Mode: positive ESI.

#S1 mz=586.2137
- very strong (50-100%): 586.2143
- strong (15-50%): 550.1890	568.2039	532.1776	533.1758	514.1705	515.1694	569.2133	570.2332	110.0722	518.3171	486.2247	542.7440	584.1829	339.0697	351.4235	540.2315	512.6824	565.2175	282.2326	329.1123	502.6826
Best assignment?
Ion C30H30FN7O3P+; neutral C30H29FN7O3P, RDBE 20; structure open. Eluted at 4.7 min.
Annotated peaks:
- m/z 515.1694 C28H25FN4O3P+ (loss of C2H5N3)
- m/z 550.1890 C30H27N6O3P+•
- m/z 586.2143 C30H30FN7O3P+ (precursor)

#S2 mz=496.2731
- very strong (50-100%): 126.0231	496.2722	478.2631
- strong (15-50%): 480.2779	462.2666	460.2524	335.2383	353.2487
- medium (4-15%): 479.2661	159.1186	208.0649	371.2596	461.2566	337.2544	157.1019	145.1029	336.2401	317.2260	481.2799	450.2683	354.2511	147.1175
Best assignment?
Level 3: related to the [M+H-H2O]+ ion of taurohyocholic acid, CC(CCC(=O)NCCS(=O)(=O)O)C1CCC2C3C(O)C(O)C4CC(O)CCC4(C)C3CCC12C, with -H2 (-2.0157 Da). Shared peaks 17, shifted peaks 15. That gives C26H42NO6S+. The link is tentative. Eluted at 5.4 min.
Annotated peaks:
- m/z 126.0231 C2H8NO3S+
- m/z 145.1029 C11H13+
- m/z 147.1175 C11H15+
- m/z 157.1019 C12H13+
- m/z 159.1186 C12H15+
- m/z 208.0649 C7H14NO4S+
- m/z 335.2383 C24H31O+
- m/z 337.2544 C24H33O+
- m/z 353.2487 C24H33O2+
- m/z 460.2524 C26H38NO4S+ (loss of 2 H2O)
- m/z 478.2631 C26H40NO5S+ (loss of H2O)
- m/z 496.2722 C26H42NO6S+ (precursor)

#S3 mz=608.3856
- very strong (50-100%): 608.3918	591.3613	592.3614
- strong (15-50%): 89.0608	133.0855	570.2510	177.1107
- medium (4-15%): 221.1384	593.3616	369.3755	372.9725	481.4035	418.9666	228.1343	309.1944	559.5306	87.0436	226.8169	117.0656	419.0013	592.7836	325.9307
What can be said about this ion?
HO-PEG13-OH, OCCOCCOCCOCCOCCOCCOCCOCCOCCOCCOCCOCCOCCO; C26H54O14, [M+NH4]+. No standard was run. Class: Organooxygen compounds. Eluted at 4.4 min.
Possible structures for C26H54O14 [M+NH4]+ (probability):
- HO-PEG13-OH, OCCOCCOCCOCCOCCOCCOCCOCCOCCOCCOCCOCCOCCO: 1.00
- not listed: 0.00
Annotated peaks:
- m/z 87.0436 C4H7O2+
- m/z 89.0608 C4H9O2+ from *CCOCCO
- m/z 221.1384 C10H21O5+ from *CCOCCOCCOCCOCCO
- m/z 309.1944 C14H29O7+ from *CCOCCOCCOCCOCCOCCOCCO
- m/z 369.3755 C24H49O2+
- m/z 591.3613 C26H55O14+ (loss of NH3)
- m/z 608.3918 C26H58NO14+ (precursor)

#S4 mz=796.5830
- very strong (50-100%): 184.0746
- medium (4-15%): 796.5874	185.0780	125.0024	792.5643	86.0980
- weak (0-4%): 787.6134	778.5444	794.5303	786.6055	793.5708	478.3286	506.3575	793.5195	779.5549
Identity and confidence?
The ion is C45H83NO8P+. Eluted at 10.9 min.
Annotated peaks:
- m/z 184.0746 C5H15NO4P+
- m/z 796.5874 C45H83NO8P+ (precursor)

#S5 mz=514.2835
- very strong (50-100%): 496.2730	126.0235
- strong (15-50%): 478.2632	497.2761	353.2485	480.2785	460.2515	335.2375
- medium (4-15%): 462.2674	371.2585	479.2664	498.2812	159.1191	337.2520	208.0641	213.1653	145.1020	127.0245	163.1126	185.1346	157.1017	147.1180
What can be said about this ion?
Ion C26H44NO7S+, likely [M+H]+ of C26H43NO7S; structure open. Class: Steroids and steroid derivatives. Eluted at 5.4 min.
Possible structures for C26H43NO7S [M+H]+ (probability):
- CC(CCC(=O)NCCS(=O)(=O)O)C1CCC2C3C(=O)C(O)C4CC(O)CCC4(C)C3CCC12C (in silico): 0.11
- 7-oxo-taurodeoxycholate, CC(CCC(=O)NCCS(=O)(=O)O)C1CCC2C3C(=O)CC4CC(O)CCC4(C)C3CC(O)C12C: 0.09
- not listed: 0.80
Annotated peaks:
- m/z 126.0235 C2H8NO3S+
- m/z 145.1020 C11H13+
- m/z 147.1180 C11H15+
- m/z 157.1017 C12H13+
- m/z 163.1126 C11H15O+
- m/z 185.1346 C14H17+
- m/z 208.0641 C7H14NO4S+
- m/z 213.1653 C16H21+
- m/z 335.2375 C24H31O+
- m/z 353.2485 C24H33O2+
- m/z 371.2585 C24H35O3+
- m/z 478.2632 C26H40NO5S+ (loss of 2 H2O)
- m/z 496.2730 C26H42NO6S+ (loss of H2O)

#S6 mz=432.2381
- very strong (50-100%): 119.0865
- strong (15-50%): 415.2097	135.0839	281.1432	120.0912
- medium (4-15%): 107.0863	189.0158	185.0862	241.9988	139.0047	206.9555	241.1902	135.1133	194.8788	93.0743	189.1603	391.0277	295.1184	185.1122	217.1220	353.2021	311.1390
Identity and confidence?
The ion is C24H34NO6+. Eluted at 7.5 min.
Annotated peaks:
- m/z 107.0863 C8H11+
- m/z 119.0865 C9H11+
- m/z 281.1432 C18H19NO2+•
- m/z 295.1184 C15H19O6+

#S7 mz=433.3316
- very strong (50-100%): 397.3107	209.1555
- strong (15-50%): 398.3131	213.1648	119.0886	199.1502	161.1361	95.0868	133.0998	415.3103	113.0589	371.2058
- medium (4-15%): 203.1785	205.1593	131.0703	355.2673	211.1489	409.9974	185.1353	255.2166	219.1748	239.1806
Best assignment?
The ion is C27H45O4+. Eluted at 6.9 min.
Possible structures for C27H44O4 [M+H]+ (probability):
- 3alpha,7beta-dihydroxy-5beta-cholest-24-en-26-oic acid, CC(=CCCC(C)C1CCC2C3C(O)CC4CC(O)CCC4(C)C3CCC12C)C(=O)O: 0.04
- 3beta,7alpha-Dihydroxy-5-cholestenoate, CC(CCCC(C)C1CCC2C3C(O)C=C4CC(O)CCC4(C)C3CCC12C)C(=O)O: 0.04
- CC(=CCCC(C)C1CCC2C3CC(O)C4CC(O)CCC4(C)C3CCC12C)C(=O)O: 0.03
- not listed: 0.89
Annotated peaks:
- m/z 95.0868 C7H11+
- m/z 131.0703 C6H11O3+
- m/z 199.1502 C15H19+
- m/z 205.1593 C14H21O+
- m/z 209.1555 C13H21O2+
- m/z 211.1489 C16H19+
- m/z 213.1648 C16H21+
- m/z 219.1748 C15H23O+
- m/z 355.2673 C24H35O2+ (loss of C3H10O2)
- m/z 397.3107 C27H41O2+ (loss of 2 H2O)

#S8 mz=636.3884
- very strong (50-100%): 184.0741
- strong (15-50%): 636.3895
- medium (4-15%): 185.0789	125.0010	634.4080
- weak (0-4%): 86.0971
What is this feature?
The ion is C31H59NO10P+. Class: Glycerophospholipids. Eluted at 9.2 min.
Annotated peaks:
- m/z 125.0010 C2H6O4P+
- m/z 184.0741 C5H15NO4P+
- m/z 636.3895 C31H59NO10P+ (precursor)

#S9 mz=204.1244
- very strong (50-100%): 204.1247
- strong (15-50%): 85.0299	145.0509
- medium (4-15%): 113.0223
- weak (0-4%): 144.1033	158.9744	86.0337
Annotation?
The ion is C9H18NO4+. Eluted at 0.4 min.
Annotated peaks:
- m/z 85.0299 C4H5O2+
- m/z 144.1033 C7H14NO2+ (loss of C2H4O2)
- m/z 145.0509 C6H9O4+ (loss of C3H9N)
- m/z 204.1247 C9H18NO4+ (precursor)

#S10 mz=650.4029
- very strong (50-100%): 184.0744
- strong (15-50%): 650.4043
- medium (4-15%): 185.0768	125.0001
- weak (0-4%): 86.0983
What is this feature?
Lipid PC 24:2;O2 (C32H61NO10P, [M]+); chains and positions are not fixed. Eluted at 8.7 min.
Annotated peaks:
- m/z 125.0001 C2H6O4P+
- m/z 184.0744 C5H15NO4P+
- m/z 650.4043 C32H61NO10P+ (precursor)

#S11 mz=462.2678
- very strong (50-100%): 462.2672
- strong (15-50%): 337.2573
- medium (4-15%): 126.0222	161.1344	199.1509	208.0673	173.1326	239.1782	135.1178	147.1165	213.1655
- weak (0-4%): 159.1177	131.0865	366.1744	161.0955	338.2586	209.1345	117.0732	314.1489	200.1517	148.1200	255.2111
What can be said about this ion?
The ion is C26H40NO4S+. Class: Steroids and steroid derivatives. Eluted at 5.1 min.
Annotated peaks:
- m/z 117.0732 C6H13S+
- m/z 126.0222 C2H8NO3S+
- m/z 131.0865 C10H11+
- m/z 135.1178 C10H15+
- m/z 159.1177 C12H15+
- m/z 161.1344 C12H17+
- m/z 173.1326 C13H17+
- m/z 209.1345 C16H17+
- m/z 213.1655 C16H21+
- m/z 255.2111 C19H27+
- m/z 337.2573 C21H37OS+
- m/z 366.1744 C19H28NO4S+ (loss of C7H12)
- m/z 462.2672 C26H40NO4S+ (precursor)

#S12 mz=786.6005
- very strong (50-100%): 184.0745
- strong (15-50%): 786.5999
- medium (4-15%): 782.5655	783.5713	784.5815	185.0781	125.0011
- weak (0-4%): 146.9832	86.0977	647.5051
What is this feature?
The ion is C44H85NO8P+. Class: Glycerophospholipids. Eluted at 12.5 min.
Annotated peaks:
- m/z 125.0011 C2H6O4P+
- m/z 184.0745 C5H15NO4P+
- m/z 786.5999 C44H85NO8P+ (precursor)

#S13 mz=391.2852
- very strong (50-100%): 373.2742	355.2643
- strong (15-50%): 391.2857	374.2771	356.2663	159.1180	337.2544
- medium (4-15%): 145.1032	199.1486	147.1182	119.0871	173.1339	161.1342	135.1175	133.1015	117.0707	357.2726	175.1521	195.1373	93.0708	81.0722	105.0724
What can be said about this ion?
The ion is C24H39O4+. Class: Steroids and steroid derivatives. Eluted at 6.4 min.
Annotated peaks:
- m/z 93.0708 C7H9+
- m/z 117.0707 C9H9+
- m/z 119.0871 C9H11+
- m/z 133.1015 C10H13+
- m/z 135.1175 C10H15+
- m/z 147.1182 C11H15+
- m/z 159.1180 C12H15+
- m/z 161.1342 C12H17+
- m/z 173.1339 C13H17+
- m/z 199.1486 C15H19+
- m/z 337.2544 C24H33O+ (loss of 3 H2O)
- m/z 355.2643 C24H35O2+ (loss of 2 H2O)
- m/z 373.2742 C24H37O3+ (loss of H2O)
- m/z 391.2857 C24H39O4+ (precursor)

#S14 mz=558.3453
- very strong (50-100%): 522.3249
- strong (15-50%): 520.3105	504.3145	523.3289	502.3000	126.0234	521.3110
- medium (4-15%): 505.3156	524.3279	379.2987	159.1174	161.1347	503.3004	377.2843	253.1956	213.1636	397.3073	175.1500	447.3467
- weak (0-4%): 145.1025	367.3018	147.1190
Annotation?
Ion C29H52NO7S+, likely [M+H]+ of C29H51NO7S; structure open. Class: Steroids and steroid derivatives. Eluted at 6.0 min.
Annotated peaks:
- m/z 126.0234 C2H8NO3S+
- m/z 159.1174 C12H15+
- m/z 175.1500 C13H19+
- m/z 253.1956 C19H25+
- m/z 377.2843 C27H37O+
- m/z 522.3249 C29H48NO5S+ (loss of 2 H2O)

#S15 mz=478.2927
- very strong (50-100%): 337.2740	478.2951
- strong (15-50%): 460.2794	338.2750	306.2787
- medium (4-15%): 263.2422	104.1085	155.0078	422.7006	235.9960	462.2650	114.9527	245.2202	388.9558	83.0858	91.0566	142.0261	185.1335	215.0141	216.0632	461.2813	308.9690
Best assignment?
Lipid: LPE 18:2 (C23H44NO7P, [M+H]+). Eluted at 8.1 min.
Annotated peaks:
- m/z 83.0858 C6H11+
- m/z 185.1335 C14H17+
- m/z 216.0632 C5H15NO6P+
- m/z 337.2740 C21H37O3+
- m/z 462.2650 C22H41NO7P+ (loss of CH4)
- m/z 478.2951 C23H45NO7P+ (precursor)

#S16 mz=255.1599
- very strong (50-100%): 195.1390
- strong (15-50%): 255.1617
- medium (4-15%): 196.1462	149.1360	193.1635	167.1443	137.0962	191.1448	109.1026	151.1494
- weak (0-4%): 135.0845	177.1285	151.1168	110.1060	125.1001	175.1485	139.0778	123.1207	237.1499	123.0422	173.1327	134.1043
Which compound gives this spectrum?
Ion C14H23O4+, likely [M+H]+ of C14H22O4; structure open. Eluted at 6.4 min.
Annotated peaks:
- m/z 109.1026 C8H13+
- m/z 137.0962 C9H13O+
- m/z 151.1494 C11H19+
- m/z 167.1443 C11H19O+ (loss of C3H4O3)
- m/z 191.1448 C13H19O+ (loss of CH2O2 + H2O)
- m/z 195.1390 C12H19O2+ (loss of C2H4O2)
- m/z 255.1617 C14H23O4+ (precursor)

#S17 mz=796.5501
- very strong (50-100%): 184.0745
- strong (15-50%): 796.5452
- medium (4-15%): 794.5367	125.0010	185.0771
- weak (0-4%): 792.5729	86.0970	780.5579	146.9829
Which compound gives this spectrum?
Ion C44H79NO9P+, likely [M+H]+ of C44H78NO9P; structure open. Class: Glycerophospholipids. Eluted at 11.5 min.
Annotated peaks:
- m/z 125.0010 C2H6O4P+
- m/z 184.0745 C5H15NO4P+
- m/z 796.5452 C44H79NO9P+ (precursor)

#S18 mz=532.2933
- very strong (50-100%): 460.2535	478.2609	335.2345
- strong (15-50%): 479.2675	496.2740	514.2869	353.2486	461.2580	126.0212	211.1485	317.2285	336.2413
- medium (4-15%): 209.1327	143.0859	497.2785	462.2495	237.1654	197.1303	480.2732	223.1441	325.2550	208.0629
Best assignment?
Ion C26H46NO8S+, likely [M+H]+ of C26H45NO8S; structure open. Class: Steroids and steroid derivatives. Eluted at 4.6 min.
Annotated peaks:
- m/z 143.0859 C11H11+
- m/z 208.0629 C10H10NO4+
- m/z 209.1327 C16H17+
- m/z 211.1485 C16H19+
- m/z 237.1654 C18H21+
- m/z 317.2285 C24H29+
- m/z 325.2550 C23H33O+
- m/z 336.2413 C16H34NO6+
- m/z 353.2486 C24H33O2+
- m/z 460.2535 C26H38NO4S+ (loss of H8O4)
- m/z 479.2675 C23H43O8S+ (loss of C3H3N)
- m/z 496.2740 C26H42NO6S+ (loss of 2 H2O)
- m/z 514.2869 C26H44NO7S+ (loss of H2O)

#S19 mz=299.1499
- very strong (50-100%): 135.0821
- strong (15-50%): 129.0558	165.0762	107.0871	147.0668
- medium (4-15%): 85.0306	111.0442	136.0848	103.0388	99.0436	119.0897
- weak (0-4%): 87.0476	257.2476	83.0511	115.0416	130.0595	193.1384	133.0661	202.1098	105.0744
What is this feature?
Ion C15H23O6+, likely [M+H]+ of C15H22O6; structure open. Eluted at 4.4 min.
Possible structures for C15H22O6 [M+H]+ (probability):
- Cc1ccc(C2OCC(O)C(C(O)C(O)CO)O2)cc1C: 0.17
- Cc1ccc(C2OC(CO)C(O)C(C(O)CO)O2)cc1C: 0.08
- Cc1ccc(C2OCC(O)C(C(O)C(O)CO)O2)c(C)c1: 0.06
- not listed: 0.69
Annotated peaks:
- m/z 103.0388 C4H7O3+
- m/z 107.0871 C8H11+
- m/z 111.0442 C6H7O2+
- m/z 129.0558 C6H9O3+
- m/z 135.0821 C9H11O+
- m/z 147.0668 C6H11O4+
- m/z 165.0762 C6H13O5+

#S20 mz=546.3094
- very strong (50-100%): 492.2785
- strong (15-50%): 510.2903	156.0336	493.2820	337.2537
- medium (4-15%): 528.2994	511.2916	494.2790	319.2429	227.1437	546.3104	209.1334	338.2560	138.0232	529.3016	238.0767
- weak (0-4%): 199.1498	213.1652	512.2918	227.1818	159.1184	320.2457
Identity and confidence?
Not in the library, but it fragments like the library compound (CC(CCC(=O)NC(CS(=O)(=O)O)C(=O)O)C1CCC2C3C(O)CC4CC(O)CCC4(C)C3CC(O)C12C) offset by -13.9793 = +H2 -O. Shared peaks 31, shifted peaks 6. That gives C27H47NO8S ([M+H]+). Suggests a carbonyl reduced to CH2. The link is tentative. Eluted at 5.5 min.
Annotated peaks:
- m/z 156.0336 C3H10NO4S+
- m/z 159.1184 C12H15+
- m/z 199.1498 C15H19+
- m/z 209.1334 C16H17+
- m/z 213.1652 C16H21+
- m/z 227.1437 C16H19O+
- m/z 227.1818 C17H23+
- m/z 238.0767 C8H16NO5S+
- m/z 319.2429 C24H31+
- m/z 337.2537 C24H33O+
- m/z 494.2790 C23H44NO8S+ (loss of C4H4)
- m/z 510.2903 C27H44NO6S+ (loss of 2 H2O)
- m/z 546.3104 C27H48NO8S+ (precursor)

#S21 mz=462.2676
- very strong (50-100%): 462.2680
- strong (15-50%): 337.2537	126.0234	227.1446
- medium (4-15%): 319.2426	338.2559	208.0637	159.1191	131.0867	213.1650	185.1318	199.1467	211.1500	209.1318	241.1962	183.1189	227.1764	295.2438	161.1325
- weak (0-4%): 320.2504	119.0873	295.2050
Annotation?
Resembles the [M+H-2H2O]+ spectrum of Taurodeoxycholic acid (CC(CCC(=O)NCCS(=O)(=O)O)C1CCC2C3CCC4CC(O)CCC4(C)C3CC(O)C12C, m/z 464.2829); the precursor differs by -H2. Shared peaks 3, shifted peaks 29. Ion formula C26H40NO4S+. Treat the relationship as a lead only. Eluted at 5.5 min.
Annotated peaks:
- m/z 126.0234 C2H8NO3S+
- m/z 131.0867 C10H11+
- m/z 161.1325 C12H17+
- m/z 183.1189 C14H15+
- m/z 211.1500 C16H19+
- m/z 213.1650 C16H21+
- m/z 227.1446 C16H19O+
- m/z 241.1962 C18H25+
- m/z 319.2426 C24H31+
- m/z 337.2537 C24H33O+
- m/z 462.2680 C26H40NO4S+ (precursor)

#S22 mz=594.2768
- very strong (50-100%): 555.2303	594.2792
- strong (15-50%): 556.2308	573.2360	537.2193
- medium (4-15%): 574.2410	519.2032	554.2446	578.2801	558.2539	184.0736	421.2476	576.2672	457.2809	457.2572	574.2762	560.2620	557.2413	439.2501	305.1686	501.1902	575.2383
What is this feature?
Formula C29H33F2N9O3 ([M+H]+), rings plus double bonds: 17. No structure assigned. Eluted at 6.1 min.
Annotated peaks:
- m/z 184.0736 C7H10N3O3+
- m/z 501.1902 C27H23F2N6O2+ (loss of C2H11N3O)
- m/z 537.2193 C26H27F2N8O3+ (loss of C3H7N)
- m/z 554.2446 C26H30F2N9O3+ (loss of C3H4)
- m/z 576.2672 C29H32F2N9O2+ (loss of H2O)
- m/z 594.2792 C29H34F2N9O3+ (precursor)

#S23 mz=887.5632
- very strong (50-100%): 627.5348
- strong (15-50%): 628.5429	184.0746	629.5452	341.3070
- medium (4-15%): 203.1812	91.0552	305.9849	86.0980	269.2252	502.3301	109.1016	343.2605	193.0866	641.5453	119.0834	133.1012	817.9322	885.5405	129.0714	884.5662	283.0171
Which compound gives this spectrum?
Ion C47H84O13P+, likely [M+H]+ of C47H83O13P; structure open. Class: Glycerophospholipids. Eluted at 13.1 min.
Annotated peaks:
- m/z 91.0552 C7H7+
- m/z 109.1016 C8H13+
- m/z 129.0714 C10H9+
- m/z 133.1012 C10H13+
- m/z 184.0746 C9H12O4+•
- m/z 193.0866 C11H13O3+
- m/z 203.1812 C15H23+
- m/z 283.0171 C15H8O4P+
- m/z 341.3070 C21H41O3+
- m/z 627.5348 C41H71O4+
- m/z 628.5429 C41H72O4+•

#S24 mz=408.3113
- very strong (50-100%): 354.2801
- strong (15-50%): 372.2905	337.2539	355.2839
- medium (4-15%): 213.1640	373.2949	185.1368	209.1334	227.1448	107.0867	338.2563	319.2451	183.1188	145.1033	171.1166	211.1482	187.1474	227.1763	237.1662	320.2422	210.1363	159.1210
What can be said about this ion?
Ion C24H42NO4+, likely [M+H]+ of C24H41NO4; structure open. Eluted at 6.2 min.
Possible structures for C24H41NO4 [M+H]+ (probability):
- CC(CCC(N)=O)C1CCC2C3C(O)CC4CC(O)CCC4(C)C3CC(O)C12C: 0.49
- CC(CCC(=O)O)C1CCC2C3C(O)CC4CC(N)CCC4(C)C3CC(O)C12C: 0.06
- CC(CCC(N)=O)C1CCC2C3C(O)C(O)C4CC(O)CCC4(C)C3CCC12C (in silico): 0.03
- not listed: 0.42
Annotated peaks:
- m/z 107.0867 C8H11+
- m/z 183.1188 C14H15+
- m/z 209.1334 C16H17+
- m/z 211.1482 C16H19+
- m/z 213.1640 C16H21+
- m/z 319.2451 C24H31+ (loss of H11NO4)
- m/z 337.2539 C24H33O+ (loss of H9NO3)
- m/z 354.2801 C24H36NO+ (loss of 3 H2O)
- m/z 372.2905 C24H38NO2+ (loss of 2 H2O)

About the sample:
Organism or sample type: Mus musculus
MS platform: maXis 4G
Study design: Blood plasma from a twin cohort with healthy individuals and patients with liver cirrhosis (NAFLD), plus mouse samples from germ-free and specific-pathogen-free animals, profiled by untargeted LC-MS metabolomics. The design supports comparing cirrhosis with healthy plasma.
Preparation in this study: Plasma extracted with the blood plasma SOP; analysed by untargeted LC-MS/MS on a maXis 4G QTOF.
Group: germ-free mouse
Title: Nobel twin study blood plasma
Keywords: blood, serum, twins, NAFLD, Cirrhosis
MassIVE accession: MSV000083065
